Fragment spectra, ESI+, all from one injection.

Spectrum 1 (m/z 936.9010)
1) 88.076[14.8]
2) 88.112[69.5]
3) 253.254[7.8] [C17H33O+]
4) 565.521[3.6]
5) 577.678[3.5]
6) 579.536[100.0] [C37H71O4+]
7) 591.574[4.2] [C39H75O3+]
8) 605.541[2.4]
9) 606.548[4.8]
10) 607.549[3.3]
11) 634.570[2.6]
12) 635.580[3.1]
13) 651.532[4.5]
14) 653.546[2.8]
15) 933.762[3.9]
Assignment: Ion formula C59H118NO6+; adduct and structure open. RT = 655 s

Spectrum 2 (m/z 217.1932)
1) 55.055[2.5] [C4H7+]
2) 55.061[1.4]
3) 56.966[0.6]
4) 65.042[1.4]
5) 67.056[3.0]
6) 67.068[1.6]
7) 69.073[3.3]
8) 77.039[2.7] [C6H5+]
9) 79.054[6.0] [C6H7+]
10) 79.064[1.4]
11) 81.072[8.7]
12) 83.050[1.0]
13) 83.088[2.1]
14) 91.056[4.8]
15) 93.070[7.9] [C7H9+]
16) 95.087[12.9]
17) 98.978[5.7]
18) 105.070[6.3] [C8H9+]
19) 107.085[10.2] [C8H11+]
20) 109.101[6.1] [C8H13+]
21) 109.108[2.0]
22) 119.083[5.2]
23) 121.100[13.2] [C9H13+ (loss of C7H12)]
24) 123.117[4.2] [C9H15+ (loss of C7H10)]
25) 133.102[4.8] [C10H13+ (loss of C6H12)]
26) 135.116[22.9] [C10H15+ (loss of C6H10)]
27) 137.134[1.3]
28) 147.117[11.0] [C11H15+ (loss of C5H10)]
29) 149.131[4.1]
30) 156.976[1.0]
31) 157.016[1.9]
32) 161.131[15.0] [C12H17+ (loss of C4H8)]
33) 175.146[3.5] [C13H19+ (loss of C3H6)]
34) 189.163[2.6] [C14H21+ (loss of C2H4)]
35) 199.190[1.6]
36) 217.195[100.0] [C16H25+ (precursor)]
Assignment: Ion formula C16H25+; adduct and structure open. RT = 655 s

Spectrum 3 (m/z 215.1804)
1) 55.058[1.3]
2) 67.054[1.1] [C5H7+]
3) 77.038[0.8] [C6H5+]
4) 79.056[2.7]
5) 81.070[1.2] [C6H9+]
6) 91.053[5.6] [C7H7+]
7) 93.068[6.6] [C7H9+]
8) 105.071[0.9]
9) 109.105[1.4]
10) 113.949[6.5]
11) 115.054[1.9] [C9H7+]
12) 117.070[7.8] [C9H9+ (loss of C7H14)]
13) 119.086[5.4] [C9H11+ (loss of C7H12)]
14) 121.103[2.9]
15) 128.061[2.0]
16) 129.070[3.9] [C10H9+ (loss of C6H14)]
17) 131.085[7.4] [C10H11+ (loss of C6H12)]
18) 131.960[3.0]
19) 133.100[9.4] [C10H13+ (loss of C6H10)]
20) 133.113[3.8]
21) 135.117[3.5] [C10H15+ (loss of C6H8)]
22) 141.952[4.2]
23) 145.100[12.0] [C11H13+ (loss of C5H10)]
24) 147.117[4.8] [C11H15+ (loss of C5H8)]
25) 154.978[2.5]
26) 158.117[2.2]
27) 159.115[15.1] [C12H15+ (loss of C4H8)]
28) 161.131[2.2] [C12H17+ (loss of C4H6)]
29) 171.112[2.3]
30) 173.095[1.2]
31) 173.129[7.9]
32) 187.143[7.2]
33) 215.179[100.0] [C16H23+ (precursor)]
Assignment: Ion formula C16H23+; adduct and structure open. RT = 658 s

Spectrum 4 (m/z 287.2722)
1) 55.055[1.3] [C4H7+]
2) 67.055[2.3] [C5H7+]
3) 69.070[1.5] [C5H9+]
4) 71.088[2.1]
5) 79.055[1.8] [C6H7+]
6) 81.069[4.1] [C6H9+]
7) 83.088[2.0]
8) 91.053[1.7] [C7H7+]
9) 93.070[3.2] [C7H9+]
10) 95.085[6.7] [C7H11+]
11) 104.992[1.1]
12) 105.070[4.3] [C8H9+]
13) 107.086[2.9] [C8H11+]
14) 109.101[3.5] [C8H13+]
15) 117.069[1.4] [C9H9+]
16) 119.085[6.3] [C9H11+]
17) 121.101[5.0] [C9H13+]
18) 123.117[1.9] [C9H15+]
19) 131.086[1.4] [C10H11+]
20) 133.101[9.6] [C10H13+]
21) 135.115[10.3] [C10H15+]
22) 143.087[1.3]
23) 147.116[8.9] [C11H15+]
24) 149.132[3.7] [C11H17+]
25) 161.131[8.1]
26) 163.145[1.5]
27) 175.148[11.8] [C13H19+]
28) 177.167[1.3]
29) 179.178[2.0] [C13H23+]
30) 189.164[4.0] [C14H21+ (loss of C7H14)]
31) 191.179[4.2] [C14H23+ (loss of C7H12)]
32) 203.178[4.4] [C15H23+ (loss of C6H12)]
33) 205.194[2.1] [C15H25+ (loss of C6H10)]
34) 217.194[3.1] [C16H25+ (loss of C5H10)]
35) 231.211[7.5] [C17H27+ (loss of C4H8)]
36) 287.274[100.0] [C21H35+ (precursor)]
Assignment: Ion formula C21H35+; adduct and structure open. RT = 659 s

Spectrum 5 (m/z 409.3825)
1) 55.055[1.3] [C4H7+]
2) 69.071[1.3] [C5H9+]
3) 81.071[3.6]
4) 83.086[2.1] [C6H11+]
5) 93.070[2.0] [C7H9+]
6) 95.086[4.1] [C7H11+]
7) 107.087[2.9]
8) 109.101[6.3] [C8H13+]
9) 119.085[3.2] [C9H11+]
10) 121.100[4.5] [C9H13+]
11) 123.117[4.0] [C9H15+]
12) 133.101[1.9] [C10H13+]
13) 135.116[5.9] [C10H15+]
14) 137.130[1.3]
15) 145.100[2.5] [C11H13+]
16) 147.116[4.3] [C11H15+]
17) 149.022[2.2]
18) 149.132[10.6] [C11H17+]
19) 159.116[1.8] [C12H15+]
20) 161.133[3.4] [C12H17+]
21) 163.147[5.7] [C12H19+]
22) 175.147[3.3] [C13H19+]
23) 177.163[4.8] [C13H21+]
24) 189.163[4.2] [C14H21+]
25) 191.178[9.1] [C14H23+]
26) 203.178[10.8] [C15H23+]
27) 205.194[5.3] [C15H25+]
28) 217.195[7.0] [C16H25+]
29) 229.195[1.3] [C17H25+]
30) 245.222[2.4]
31) 257.224[2.0] [C19H29+]
32) 285.267[1.2]
33) 299.274[3.4] [C22H35+]
34) 311.278[1.8]
35) 367.339[2.0]
36) 409.383[100.0] [C30H49+ (precursor)]
Assignment: Ion formula C30H49+; adduct and structure open. RT = 661 s

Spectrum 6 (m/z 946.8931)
1) 263.237[0.5]
2) 313.270[0.6]
3) 561.496[1.6]
4) 563.501[1.1] [C36H67O4+]
5) 575.505[8.7] [C37H67O4+]
6) 577.521[8.1] [C37H69O4+]
7) 579.536[0.5]
8) 589.523[1.9] [C38H69O4+]
9) 591.536[0.6]
10) 603.537[6.9] [C39H71O4+]
11) 605.551[1.6] [C39H73O4+]
12) 617.552[1.1] [C40H73O4+]
13) 619.566[0.8] [C40H75O4+]
14) 631.566[0.9] [C41H75O4+]
15) 633.584[1.5] [C41H77O4+]
16) 645.584[4.4] [C42H77O4+]
17) 647.600[18.1] [C42H79O4+]
18) 649.615[13.4] [C42H81O4+]
19) 659.599[1.8] [C43H79O4+]
20) 661.616[1.1] [C43H81O4+]
21) 673.616[12.7] [C44H81O4+]
22) 675.631[3.0] [C44H83O4+]
23) 687.631[1.6] [C45H83O4+]
24) 886.609[0.5]
25) 887.626[0.8]
26) 899.796[2.6]
27) 899.832[0.7]
28) 929.856[1.5] [C60H113O6+ (loss of NH3)]
29) 929.925[0.7]
30) 943.897[0.6]
31) 946.882[100.0] [C60H116NO6+ (precursor)]
Assignment: C60H116NO6+; most likely C60H112O6 as [M+NH4]+. No structure assigned. RT = 670 s

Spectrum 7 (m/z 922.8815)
1) 239.237[0.5]
2) 523.476[1.0]
3) 537.490[2.6] [C34H65O4+]
4) 551.505[11.2] [C35H67O4+]
5) 565.521[3.7] [C36H69O4+]
6) 579.536[10.9] [C37H71O4+]
7) 593.551[2.0] [C38H73O4+]
8) 607.568[3.7] [C39H75O4+]
9) 621.584[19.5] [C40H77O4+]
10) 635.601[4.2] [C41H79O4+]
11) 649.616[33.3] [C42H81O4+]
12) 663.632[6.1] [C43H83O4+]
13) 677.649[2.2]
14) 862.651[0.5]
15) 922.885[100.0] [C58H116NO6+ (precursor)]
Assignment: triacylglycerol; TG 55:0; C58H112O6; [M+NH4]+. Only the total of carbons and double bonds is known. RT = 682 s

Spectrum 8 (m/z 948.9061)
1) 549.489[1.0] [C35H65O4+]
2) 563.505[2.9] [C36H67O4+]
3) 565.519[1.7] [C36H69O4+]
4) 577.520[16.4] [C37H69O4+]
5) 579.537[5.1] [C37H71O4+]
6) 591.538[2.0] [C38H71O4+]
7) 605.554[2.5] [C39H73O4+]
8) 607.572[0.7]
9) 619.571[0.7]
10) 621.582[0.8]
11) 647.599[9.1] [C42H79O4+]
12) 649.615[22.7] [C42H81O4+]
13) 661.617[2.4] [C43H81O4+]
14) 663.630[1.3] [C43H83O4+]
15) 675.632[18.1] [C44H83O4+]
16) 677.644[3.1] [C44H85O4+]
17) 689.650[2.8]
18) 931.878[0.9]
19) 948.901[100.0] [C60H118NO6+ (precursor)]
Assignment: C60H118NO6+; most likely C60H114O6 as [M+NH4]+. No structure assigned. Class: Glycerolipids. RT = 683 s

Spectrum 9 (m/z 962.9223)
1) 549.489[1.0] [C35H65O4+]
2) 563.498[0.9]
3) 577.521[17.2] [C37H69O4+]
4) 579.535[5.6] [C37H71O4+]
5) 591.537[1.2] [C38H71O4+]
6) 593.548[0.6]
7) 605.553[4.8] [C39H73O4+]
8) 607.567[0.9]
9) 633.578[0.7]
10) 661.614[12.9] [C43H81O4+]
11) 663.630[22.7] [C43H83O4+]
12) 665.651[0.5]
13) 675.634[1.7]
14) 689.647[17.7] [C45H85O4+]
15) 691.659[2.1] [C45H87O4+]
16) 703.664[0.7]
17) 717.673[0.5]
18) 941.846[1.7]
19) 945.897[0.8]
20) 962.914[100.0] [C61H120NO6+ (precursor)]
Assignment: Tentative composition C61H120NO6+. RT = 691 s

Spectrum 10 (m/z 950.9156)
1) 537.489[3.6] [C34H65O4+]
2) 551.504[3.5] [C35H67O4+]
3) 565.520[4.8] [C36H69O4+]
4) 579.536[16.8] [C37H71O4+]
5) 593.551[1.0]
6) 607.562[1.3] [C39H75O4+]
7) 635.598[0.7]
8) 649.616[25.7] [C42H81O4+]
9) 663.628[3.9] [C43H83O4+]
10) 669.557[1.1]
11) 677.646[24.3] [C44H85O4+]
12) 691.662[4.3] [C45H87O4+]
13) 705.676[1.3] [C46H89O4+]
14) 932.700[0.5]
15) 947.822[0.6]
16) 950.915[100.0] [C60H120NO6+ (precursor)]
Assignment: Level 3: TG 57:0 | C60H116O6 | [M+NH4]+. RT = 702 s

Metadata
Organism: Ovis aries
Material: plasma
Treatment: gestational BPA
Dose: medium
Data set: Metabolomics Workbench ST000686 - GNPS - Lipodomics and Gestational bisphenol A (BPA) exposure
